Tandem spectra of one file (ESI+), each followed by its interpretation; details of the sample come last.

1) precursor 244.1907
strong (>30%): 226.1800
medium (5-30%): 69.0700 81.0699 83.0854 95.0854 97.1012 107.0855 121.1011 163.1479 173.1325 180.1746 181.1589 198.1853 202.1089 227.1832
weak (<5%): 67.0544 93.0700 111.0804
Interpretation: Likely formula C13H25NO3 ([M+H]+, ion C13H26NO3+). Class: Fatty Acyls. Confidence 0.97. Elutes at 9.9 min.
Peak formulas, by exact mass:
m/z 226.1800 C13H24NO2+ (H2O lost)
m/z 198.1853 C12H24NO+ (CH2O2 lost)
m/z 181.1589 C12H21O+ (CH5NO2 lost)
m/z 180.1746 C12H22N+ (CH2O2 + H2O lost)
m/z 173.1325 C13H17+ (H9NO3 lost)
m/z 163.1479 C12H19+ (CH7NO3 lost)
m/z 121.1011 C9H13+
m/z 111.0804 C7H11O+
m/z 107.0855 C8H11+
m/z 97.1012 C7H13+
m/z 95.0854 C7H11+
m/z 83.0854 C6H11+
m/z 81.0699 C6H9+
m/z 69.0700 C5H9+
Chance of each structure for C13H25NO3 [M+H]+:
13-amino-13-oxotridecanoic acid, NC(=O)CCCCCCCCCCCC(=O)O (in silico): 0.21
none of these: 0.79

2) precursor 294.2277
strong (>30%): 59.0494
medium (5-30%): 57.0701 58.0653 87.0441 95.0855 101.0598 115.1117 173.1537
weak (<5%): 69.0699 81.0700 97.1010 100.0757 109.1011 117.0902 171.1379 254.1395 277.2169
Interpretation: Ion formula C14H32NO5+; adduct and structure open. Confidence 0.92. Elutes at 9.9 min.
Peak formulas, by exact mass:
m/z 173.1537 C10H21O2+
m/z 115.1117 C7H15O+
m/z 101.0598 C5H9O2+
m/z 95.0855 C7H11+
m/z 87.0441 C4H7O2+
m/z 59.0494 C3H7O+
m/z 57.0701 C4H9+

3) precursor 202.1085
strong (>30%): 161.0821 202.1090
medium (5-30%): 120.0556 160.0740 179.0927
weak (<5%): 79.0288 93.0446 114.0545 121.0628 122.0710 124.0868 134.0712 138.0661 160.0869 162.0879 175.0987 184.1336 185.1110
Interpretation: Ion formula C10H12N5+; adduct and structure open. Confidence 0.99. Elutes at 9.9 min.
Peak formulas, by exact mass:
m/z 202.1090 C10H12N5+ precursor
m/z 175.0987 C9H11N4+ (HCN lost)
m/z 161.0821 C8H9N4+ (C2H3N lost)
m/z 120.0556 C6H6N3+ (C4H6N2 lost)

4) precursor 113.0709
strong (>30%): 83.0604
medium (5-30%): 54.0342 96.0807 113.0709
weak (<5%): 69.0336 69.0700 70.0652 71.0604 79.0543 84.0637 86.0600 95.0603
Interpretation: Ion formula C5H9N2O+; adduct and structure open. Confidence 1.00. Elutes at 9.9 min.
Peak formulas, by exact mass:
m/z 113.0709 C5H9N2O+ precursor
m/z 95.0603 C5H7N2+ (H2O lost)
m/z 83.0604 C4H7N2+ (CH2O lost)
m/z 69.0336 C4H5O+ (CH4N2 lost)
m/z 54.0342 C3H4N+ (C2H5NO lost)

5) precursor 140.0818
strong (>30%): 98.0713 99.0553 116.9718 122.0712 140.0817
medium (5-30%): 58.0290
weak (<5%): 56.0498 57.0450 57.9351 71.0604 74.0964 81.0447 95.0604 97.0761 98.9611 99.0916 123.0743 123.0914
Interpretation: Ion formula C6H10N3O+; adduct and structure open. Confidence 0.99. Elutes at 9.9 min.
Peak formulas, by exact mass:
m/z 140.0817 C6H10N3O+ precursor
m/z 122.0712 C6H8N3+ (H2O lost)
m/z 99.0553 C4H7N2O+ (C2H3N lost)
m/z 98.0713 C4H8N3+ (C2H2O lost)
m/z 95.0604 C5H7N2+ (CH3NO lost)
m/z 58.0290 C2H4NO+ (C4H6N2 lost)

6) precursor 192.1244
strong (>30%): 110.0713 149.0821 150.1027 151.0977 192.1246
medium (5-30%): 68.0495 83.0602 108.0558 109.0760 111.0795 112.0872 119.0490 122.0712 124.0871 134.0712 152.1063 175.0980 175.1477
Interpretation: Ion formula C9H14N5+; adduct and structure open. Confidence 0.99. Elutes at 9.9 min.
Peak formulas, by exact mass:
m/z 192.1246 C9H14N5+ precursor
m/z 175.0980 C9H11N4+ (NH3 lost)
m/z 152.1063 C7H12N4+•
m/z 151.0977 C7H11N4+ (C2H3N lost)
m/z 150.1027 C8H12N3+ (CH2N2 lost)
m/z 149.0821 C7H9N4+ (C2H5N lost)
m/z 134.0712 C7H8N3+ (C2H6N2 lost)
m/z 124.0871 C6H10N3+ (C3H4N2 lost)
m/z 122.0712 C6H8N3+ (C3H6N2 lost)
m/z 112.0872 C5H10N3+ (C4H4N2 lost)
m/z 110.0713 C5H8N3+ (C4H6N2 lost)
m/z 109.0760 C6H9N2+ (C3H5N3 lost)
m/z 108.0558 C5H6N3+ (C4H8N2 lost)
m/z 83.0602 C4H7N2+
m/z 68.0495 C4H6N+

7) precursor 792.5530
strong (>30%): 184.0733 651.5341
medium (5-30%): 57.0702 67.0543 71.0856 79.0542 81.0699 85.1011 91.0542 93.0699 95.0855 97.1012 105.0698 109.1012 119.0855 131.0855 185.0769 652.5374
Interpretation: Ion formula C45H79NO8P+; adduct and structure open. Class: Glycerophospholipids. Confidence 1.00. Elutes at 9.9 min.
Peak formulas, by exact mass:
m/z 651.5341 C43H71O4+
m/z 184.0733 C5H15NO4P+
m/z 131.0855 C10H11+
m/z 119.0855 C9H11+
m/z 109.1012 C8H13+
m/z 105.0698 C8H9+
m/z 97.1012 C7H13+
m/z 95.0855 C7H11+
m/z 93.0699 C7H9+
m/z 91.0542 C7H7+
m/z 85.1011 C6H13+
m/z 81.0699 C6H9+
m/z 79.0542 C6H7+
m/z 71.0856 C5H11+
m/z 67.0543 C5H7+
m/z 57.0702 C4H9+

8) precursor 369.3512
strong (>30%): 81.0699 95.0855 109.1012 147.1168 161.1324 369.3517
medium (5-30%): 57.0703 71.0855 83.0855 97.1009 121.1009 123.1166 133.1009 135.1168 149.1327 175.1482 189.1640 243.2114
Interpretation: Ion formula C27H45+; adduct and structure open. Class: Steroids and steroid derivatives. Confidence 1.00. Elutes at 9.9 min.
Peak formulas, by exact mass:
m/z 369.3517 C27H45+ precursor
m/z 243.2114 C18H27+
m/z 189.1640 C14H21+
m/z 175.1482 C13H19+
m/z 161.1324 C12H17+
m/z 149.1327 C11H17+
m/z 147.1168 C11H15+
m/z 135.1168 C10H15+
m/z 133.1009 C10H13+
m/z 123.1166 C9H15+
m/z 121.1009 C9H13+
m/z 109.1012 C8H13+
m/z 97.1009 C7H13+
m/z 95.0855 C7H11+
m/z 83.0855 C6H11+
m/z 81.0699 C6H9+
m/z 71.0855 C5H11+
m/z 57.0703 C4H9+

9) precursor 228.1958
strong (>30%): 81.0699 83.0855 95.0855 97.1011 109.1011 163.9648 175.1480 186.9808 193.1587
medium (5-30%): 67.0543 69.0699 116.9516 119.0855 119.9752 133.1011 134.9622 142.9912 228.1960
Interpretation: Ion formula C13H26NO2+; adduct and structure open. Confidence 0.99. Elutes at 10.0 min.
Peak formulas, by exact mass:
m/z 228.1960 C13H26NO2+ precursor
m/z 193.1587 C13H21O+ (H2O + NH3 lost)
m/z 175.1480 C13H19+ (2 H2O + NH3 lost)
m/z 133.1011 C10H13+ (C3H13NO2 lost)
m/z 119.0855 C9H11+
m/z 109.1011 C8H13+
m/z 97.1011 C7H13+
m/z 95.0855 C7H11+
m/z 83.0855 C6H11+
m/z 81.0699 C6H9+
m/z 69.0699 C5H9+
m/z 67.0543 C5H7+

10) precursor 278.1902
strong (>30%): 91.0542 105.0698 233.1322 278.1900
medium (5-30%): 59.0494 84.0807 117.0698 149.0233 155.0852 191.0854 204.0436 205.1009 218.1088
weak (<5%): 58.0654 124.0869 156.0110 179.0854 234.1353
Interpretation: Ion formula C20H24N+; adduct and structure open. Class: Dibenzocycloheptenes. Confidence 1.00. Elutes at 10.0 min.
Peak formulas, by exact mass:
m/z 278.1900 C20H24N+ precursor
m/z 233.1322 C18H17+ (C2H7N lost)
m/z 218.1088 C17H14+•
m/z 205.1009 C16H13+ (C4H11N lost)
m/z 191.0854 C15H11+ (C5H13N lost)
m/z 179.0854 C14H11+ (C6H13N lost)
m/z 155.0852 C12H11+
m/z 117.0698 C9H9+
m/z 105.0698 C8H9+
m/z 91.0542 C7H7+
m/z 84.0807 C5H10N+
m/z 58.0654 C3H8N+

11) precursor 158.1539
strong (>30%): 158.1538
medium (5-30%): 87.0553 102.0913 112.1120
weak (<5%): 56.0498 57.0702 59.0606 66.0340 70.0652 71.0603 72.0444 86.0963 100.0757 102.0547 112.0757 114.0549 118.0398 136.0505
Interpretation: Ion formula C9H20NO+; adduct and structure open. Possibly formed in the source. Confidence 1.00. Elutes at 10.0 min.
Peak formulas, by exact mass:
m/z 158.1538 C9H20NO+ precursor
m/z 112.1120 C7H14N+ (C2H6O lost)
m/z 102.0913 C5H12NO+ (C4H8 lost)
m/z 100.0757 C5H10NO+ (C4H10 lost)
m/z 86.0963 C5H12N+ (C4H8O lost)
m/z 72.0444 C3H6NO+ (C6H14 lost)
m/z 70.0652 C4H8N+ (C5H12O lost)
m/z 57.0702 C4H9+
m/z 56.0498 C3H6N+

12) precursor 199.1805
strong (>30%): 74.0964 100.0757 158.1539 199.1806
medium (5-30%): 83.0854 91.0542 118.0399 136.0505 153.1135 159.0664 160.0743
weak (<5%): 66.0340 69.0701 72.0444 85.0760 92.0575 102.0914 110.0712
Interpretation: Ion formula C11H23N2O+; adduct and structure open. Class: Organic carbonic acids and derivatives. Confidence 0.99. Elutes at 10.0 min.
Peak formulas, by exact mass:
m/z 199.1806 C11H23N2O+ precursor
m/z 158.1539 C9H20NO+ (C2H3N lost)
m/z 100.0757 C5H10NO+ (C6H13N lost)
m/z 91.0542 C7H7+
m/z 85.0760 C4H9N2+
m/z 83.0854 C6H11+
m/z 74.0964 C4H12N+
m/z 72.0444 C3H6NO+

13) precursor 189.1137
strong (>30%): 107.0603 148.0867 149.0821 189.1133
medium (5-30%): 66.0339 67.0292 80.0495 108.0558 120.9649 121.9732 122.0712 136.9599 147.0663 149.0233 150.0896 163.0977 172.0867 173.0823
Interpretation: Ion formula C10H13N4+; adduct and structure open. Confidence 0.94. Elutes at 10.0 min.
Peak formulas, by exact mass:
m/z 189.1133 C10H13N4+ precursor
m/z 173.0823 C9H9N4+ (CH4 lost)
m/z 172.0867 C10H10N3+ (NH3 lost)
m/z 163.0977 C8H11N4+ (C2H2 lost)
m/z 149.0821 C7H9N4+ (C3H4 lost)
m/z 148.0867 C8H10N3+ (C2H3N lost)
m/z 147.0663 C7H7N4+ (C3H6 lost)
m/z 122.0712 C6H8N3+ (C4H5N lost)
m/z 108.0558 C5H6N3+ (C5H7N lost)
m/z 107.0603 C6H7N2+ (C4H6N2 lost)
m/z 80.0495 C5H6N+
m/z 67.0292 C3H3N2+
m/z 66.0339 C4H4N+

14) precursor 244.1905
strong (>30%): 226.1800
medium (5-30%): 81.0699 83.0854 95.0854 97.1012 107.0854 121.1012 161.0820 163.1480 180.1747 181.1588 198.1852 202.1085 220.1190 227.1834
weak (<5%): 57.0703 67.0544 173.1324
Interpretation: Likely formula C13H25NO3 ([M+H]+, ion C13H26NO3+). Class: Fatty Acyls. Confidence 0.95. Elutes at 10.0 min.
Peak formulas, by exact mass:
m/z 226.1800 C13H24NO2+ (H2O lost)
m/z 198.1852 C12H24NO+ (CH2O2 lost)
m/z 181.1588 C12H21O+ (CH5NO2 lost)
m/z 180.1747 C12H22N+ (CH2O2 + H2O lost)
m/z 173.1324 C13H17+ (H9NO3 lost)
m/z 163.1480 C12H19+ (CH7NO3 lost)
m/z 121.1012 C9H13+
m/z 107.0854 C8H11+
m/z 97.1012 C7H13+
m/z 95.0854 C7H11+
m/z 83.0854 C6H11+
m/z 81.0699 C6H9+
Chance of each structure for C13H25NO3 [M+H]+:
13-amino-13-oxotridecanoic acid, NC(=O)CCCCCCCCCCCC(=O)O (in silico): 0.21
none of these: 0.79

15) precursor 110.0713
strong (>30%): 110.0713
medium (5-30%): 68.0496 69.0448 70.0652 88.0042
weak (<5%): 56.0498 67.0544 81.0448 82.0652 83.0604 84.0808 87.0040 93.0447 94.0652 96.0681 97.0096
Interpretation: Ion formula C5H8N3+; adduct and structure open. Confidence 1.00. Elutes at 10.0 min.
Peak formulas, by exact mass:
m/z 110.0713 C5H8N3+ precursor
m/z 93.0447 C5H5N2+ (NH3 lost)
m/z 83.0604 C4H7N2+ (HCN lost)
m/z 81.0448 C4H5N2+ (CH3N lost)
m/z 70.0652 C4H8N+ (CN2 lost)
m/z 69.0448 C3H5N2+ (C2H3N lost)
m/z 68.0496 C4H6N+ (CH2N2 lost)
m/z 56.0498 C3H6N+ (C2H2N2 lost)

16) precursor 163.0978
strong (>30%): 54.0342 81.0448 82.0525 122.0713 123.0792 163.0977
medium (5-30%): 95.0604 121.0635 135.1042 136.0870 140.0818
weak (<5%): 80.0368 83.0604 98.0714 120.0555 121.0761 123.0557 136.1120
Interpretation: Ion formula C8H11N4+; adduct and structure open. Confidence 1.00. Elutes at 10.1 min.
Peak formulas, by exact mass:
m/z 163.0977 C8H11N4+ precursor
m/z 136.0870 C7H10N3+ (HCN lost)
m/z 123.0792 C6H9N3+•
m/z 122.0713 C6H8N3+ (C2H3N lost)
m/z 121.0761 C7H9N2+ (CH2N2 lost)
m/z 98.0714 C4H8N3+ (C4H3N lost)
m/z 95.0604 C5H7N2+ (C3H4N2 lost)
m/z 81.0448 C4H5N2+ (C4H6N2 lost)
m/z 54.0342 C3H4N+

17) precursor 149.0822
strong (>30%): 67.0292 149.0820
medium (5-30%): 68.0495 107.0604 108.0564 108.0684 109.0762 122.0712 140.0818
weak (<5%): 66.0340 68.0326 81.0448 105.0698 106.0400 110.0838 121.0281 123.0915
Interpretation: Ion formula C7H9N4+; adduct and structure open. Confidence 1.00. Elutes at 10.1 min.
Peak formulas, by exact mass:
m/z 149.0820 C7H9N4+ precursor
m/z 122.0712 C6H8N3+ (HCN lost)
m/z 109.0762 C6H9N2+ (CN2 lost)
m/z 108.0684 C6H8N2+•
m/z 108.0564 C5H6N3+ (C2H3N lost)
m/z 107.0604 C6H7N2+ (CH2N2 lost)
m/z 68.0495 C4H6N+ (C3H3N3 lost)
m/z 67.0292 C3H3N2+ (C4H6N2 lost)
m/z 66.0340 C4H4N+ (C3H5N3 lost)

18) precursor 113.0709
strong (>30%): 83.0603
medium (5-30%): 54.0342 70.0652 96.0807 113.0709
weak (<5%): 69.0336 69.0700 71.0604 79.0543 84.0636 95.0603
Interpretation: Ion formula C5H9N2O+; adduct and structure open. Confidence 1.00. Elutes at 10.1 min.
Peak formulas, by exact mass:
m/z 113.0709 C5H9N2O+ precursor
m/z 95.0603 C5H7N2+ (H2O lost)
m/z 83.0603 C4H7N2+ (CH2O lost)
m/z 70.0652 C4H8N+ (HNCO lost)
m/z 54.0342 C3H4N+ (C2H5NO lost)

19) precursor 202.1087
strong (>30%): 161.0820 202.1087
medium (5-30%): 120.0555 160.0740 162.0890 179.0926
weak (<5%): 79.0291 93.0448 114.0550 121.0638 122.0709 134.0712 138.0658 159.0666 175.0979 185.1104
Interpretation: Ion formula C10H12N5+; adduct and structure open. Confidence 0.99. Elutes at 10.1 min.
Peak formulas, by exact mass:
m/z 202.1087 C10H12N5+ precursor
m/z 175.0979 C9H11N4+ (HCN lost)
m/z 161.0820 C8H9N4+ (C2H3N lost)
m/z 134.0712 C7H8N3+ (C3H4N2 lost)
m/z 120.0555 C6H6N3+ (C4H6N2 lost)
m/z 79.0291 C4H3N2+

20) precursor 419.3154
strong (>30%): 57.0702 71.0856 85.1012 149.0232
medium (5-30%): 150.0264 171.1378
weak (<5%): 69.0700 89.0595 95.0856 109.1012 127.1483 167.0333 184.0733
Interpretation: Ion formula C26H43O4+; adduct and structure open. Class: Benzene and substituted derivatives. Confidence 1.00. Elutes at 10.1 min.
Peak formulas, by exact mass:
m/z 171.1378 C10H19O2+
m/z 149.0232 C8H5O3+
m/z 85.1012 C6H13+
m/z 71.0856 C5H11+
m/z 57.0702 C4H9+

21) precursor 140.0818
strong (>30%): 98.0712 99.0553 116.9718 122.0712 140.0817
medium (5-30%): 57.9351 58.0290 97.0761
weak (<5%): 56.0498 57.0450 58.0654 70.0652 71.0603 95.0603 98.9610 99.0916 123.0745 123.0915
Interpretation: Ion formula C6H10N3O+; adduct and structure open. Confidence 0.99. Elutes at 10.1 min.
Peak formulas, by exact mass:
m/z 140.0817 C6H10N3O+ precursor
m/z 122.0712 C6H8N3+ (H2O lost)
m/z 99.0553 C4H7N2O+ (C2H3N lost)
m/z 98.0712 C4H8N3+ (C2H2O lost)
m/z 97.0761 C5H9N2+ (HNCO lost)
m/z 58.0290 C2H4NO+ (C4H6N2 lost)
m/z 57.0450 C2H5N2+ (C4H5NO lost)

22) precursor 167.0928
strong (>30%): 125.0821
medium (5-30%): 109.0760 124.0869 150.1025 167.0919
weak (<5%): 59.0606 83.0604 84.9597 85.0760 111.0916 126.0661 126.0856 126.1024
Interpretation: Likely formula C7H10N4O ([M+H]+, ion C7H11N4O+). Class: Organonitrogen compounds. Confidence 0.95. Elutes at 10.1 min.
Peak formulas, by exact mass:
m/z 167.0919 C7H11N4O+ precursor
m/z 125.0821 C5H9N4+ (C2H2O lost)
m/z 124.0869 C6H10N3+ (HNCO lost)
m/z 109.0760 C6H9N2+ (CH2N2O lost)
Chance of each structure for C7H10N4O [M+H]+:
CC(=O)Nc1nc(C)nc(C)n1 (in silico): 0.06
CC(=O)Nc1nnc(C)c(C)n1 (in silico): 0.05
N-[6-(methylamino)pyrimidin-4-yl]acetamide, CNc1cc(NC(C)=O)ncn1: 0.04
none of these: 0.85

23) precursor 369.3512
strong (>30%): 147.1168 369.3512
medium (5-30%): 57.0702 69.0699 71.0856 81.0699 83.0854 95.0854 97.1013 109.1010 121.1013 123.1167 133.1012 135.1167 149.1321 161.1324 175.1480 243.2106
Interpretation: Ion formula C27H45+; adduct and structure open. Class: Steroids and steroid derivatives. Confidence 1.00. Elutes at 10.1 min.
Peak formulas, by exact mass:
m/z 369.3512 C27H45+ precursor
m/z 243.2106 C18H27+
m/z 175.1480 C13H19+
m/z 161.1324 C12H17+
m/z 149.1321 C11H17+
m/z 147.1168 C11H15+
m/z 135.1167 C10H15+
m/z 133.1012 C10H13+
m/z 123.1167 C9H15+
m/z 121.1013 C9H13+
m/z 109.1010 C8H13+
m/z 97.1013 C7H13+
m/z 95.0854 C7H11+
m/z 83.0854 C6H11+
m/z 81.0699 C6H9+
m/z 71.0856 C5H11+
m/z 69.0699 C5H9+
m/z 57.0702 C4H9+

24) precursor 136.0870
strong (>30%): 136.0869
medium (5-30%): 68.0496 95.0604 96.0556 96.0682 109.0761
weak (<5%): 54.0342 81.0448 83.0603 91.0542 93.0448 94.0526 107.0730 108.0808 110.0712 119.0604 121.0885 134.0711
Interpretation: Ion formula C7H10N3+; adduct and structure open. Confidence 1.00. Elutes at 10.2 min.
Peak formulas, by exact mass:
m/z 136.0869 C7H10N3+ precursor
m/z 119.0604 C7H7N2+ (NH3 lost)
m/z 110.0712 C5H8N3+ (C2H2 lost)
m/z 109.0761 C6H9N2+ (HCN lost)
m/z 96.0556 C4H6N3+ (C3H4 lost)
m/z 95.0604 C5H7N2+ (C2H3N lost)
m/z 94.0526 C5H6N2+•
m/z 93.0448 C5H5N2+ (C2H5N lost)
m/z 83.0603 C4H7N2+ (C3H3N lost)
m/z 81.0448 C4H5N2+ (C3H5N lost)
m/z 68.0496 C4H6N+ (C3H4N2 lost)
m/z 54.0342 C3H4N+ (C4H6N2 lost)

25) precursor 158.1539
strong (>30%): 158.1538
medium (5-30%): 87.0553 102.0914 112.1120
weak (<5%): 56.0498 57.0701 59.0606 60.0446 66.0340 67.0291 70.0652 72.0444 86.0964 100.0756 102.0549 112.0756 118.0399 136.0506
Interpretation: Likely formula C9H19NO ([M+H]+, ion C9H20NO+). Confidence 0.92. Elutes at 10.2 min.
Peak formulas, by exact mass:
m/z 158.1538 C9H20NO+ precursor
m/z 112.1120 C7H14N+ (C2H6O lost)
m/z 102.0914 C5H12NO+ (C4H8 lost)
m/z 100.0756 C5H10NO+ (C4H10 lost)
m/z 86.0964 C5H12N+ (C4H8O lost)
m/z 72.0444 C3H6NO+ (C6H14 lost)
m/z 70.0652 C4H8N+ (C5H12O lost)
m/z 60.0446 C2H6NO+ (C7H14 lost)
m/z 57.0701 C4H9+
m/z 56.0498 C3H6N+

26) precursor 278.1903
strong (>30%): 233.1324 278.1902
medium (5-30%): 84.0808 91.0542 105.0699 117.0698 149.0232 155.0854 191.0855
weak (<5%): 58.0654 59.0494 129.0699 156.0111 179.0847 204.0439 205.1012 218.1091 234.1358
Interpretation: Ion formula C20H24N+; adduct and structure open. Class: Dibenzocycloheptenes. Confidence 1.00. Elutes at 10.2 min.
Peak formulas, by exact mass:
m/z 278.1902 C20H24N+ precursor
m/z 233.1324 C18H17+ (C2H7N lost)
m/z 218.1091 C17H14+•
m/z 205.1012 C16H13+ (C4H11N lost)
m/z 191.0855 C15H11+ (C5H13N lost)
m/z 179.0847 C14H11+ (C6H13N lost)
m/z 155.0854 C12H11+
m/z 129.0699 C10H9+
m/z 117.0698 C9H9+
m/z 105.0699 C8H9+
m/z 91.0542 C7H7+
m/z 84.0808 C5H10N+
m/z 58.0654 C3H8N+

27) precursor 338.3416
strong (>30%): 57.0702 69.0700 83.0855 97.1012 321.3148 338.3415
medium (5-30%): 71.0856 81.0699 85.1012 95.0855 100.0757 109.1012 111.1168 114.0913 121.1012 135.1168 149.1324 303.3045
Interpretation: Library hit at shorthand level: FA 22:1 amide | C22H43NO | [M+H]+. Class: fatty acid amide. Elutes at 10.2 min.
Peak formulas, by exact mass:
m/z 338.3415 C22H44NO+ precursor
m/z 321.3148 C22H41O+ (NH3 lost)
m/z 303.3045 C22H39+ (H2O + NH3 lost)
m/z 149.1324 C11H17+
m/z 135.1168 C10H15+
m/z 121.1012 C9H13+
m/z 114.0913 C6H12NO+
m/z 111.1168 C8H15+
m/z 109.1012 C8H13+
m/z 100.0757 C5H10NO+
m/z 97.1012 C7H13+
m/z 95.0855 C7H11+
m/z 85.1012 C6H13+
m/z 83.0855 C6H11+
m/z 81.0699 C6H9+
m/z 71.0856 C5H11+
m/z 69.0700 C5H9+
m/z 57.0702 C4H9+

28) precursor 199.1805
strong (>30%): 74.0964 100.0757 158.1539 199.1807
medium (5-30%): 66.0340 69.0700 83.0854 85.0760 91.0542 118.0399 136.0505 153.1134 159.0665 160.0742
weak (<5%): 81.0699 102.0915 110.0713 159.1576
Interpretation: Ion formula C11H23N2O+; adduct and structure open. Class: Organic carbonic acids and derivatives. Confidence 0.99. Elutes at 10.2 min.
Peak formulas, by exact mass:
m/z 199.1807 C11H23N2O+ precursor
m/z 158.1539 C9H20NO+ (C2H3N lost)
m/z 102.0915 C5H12NO+ (C6H11N lost)
m/z 100.0757 C5H10NO+ (C6H13N lost)
m/z 91.0542 C7H7+
m/z 85.0760 C4H9N2+
m/z 83.0854 C6H11+
m/z 74.0964 C4H12N+
m/z 69.0700 C5H9+
m/z 66.0340 C4H4N+

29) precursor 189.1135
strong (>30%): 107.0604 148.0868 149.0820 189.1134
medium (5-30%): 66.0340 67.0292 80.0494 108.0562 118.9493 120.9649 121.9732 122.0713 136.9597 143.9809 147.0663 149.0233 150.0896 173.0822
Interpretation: Tentative composition C10H13N4+. Confidence 0.69. Elutes at 10.2 min.
Peak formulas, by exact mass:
m/z 189.1134 C10H13N4+ precursor
m/z 173.0822 C9H9N4+ (CH4 lost)
m/z 149.0820 C7H9N4+ (C3H4 lost)
m/z 148.0868 C8H10N3+ (C2H3N lost)
m/z 147.0663 C7H7N4+ (C3H6 lost)
m/z 122.0713 C6H8N3+ (C4H5N lost)
m/z 108.0562 C5H6N3+ (C5H7N lost)
m/z 107.0604 C6H7N2+ (C4H6N2 lost)
m/z 80.0494 C5H6N+
m/z 67.0292 C3H3N2+
m/z 66.0340 C4H4N+

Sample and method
Acquired on: Q Exactive
Sample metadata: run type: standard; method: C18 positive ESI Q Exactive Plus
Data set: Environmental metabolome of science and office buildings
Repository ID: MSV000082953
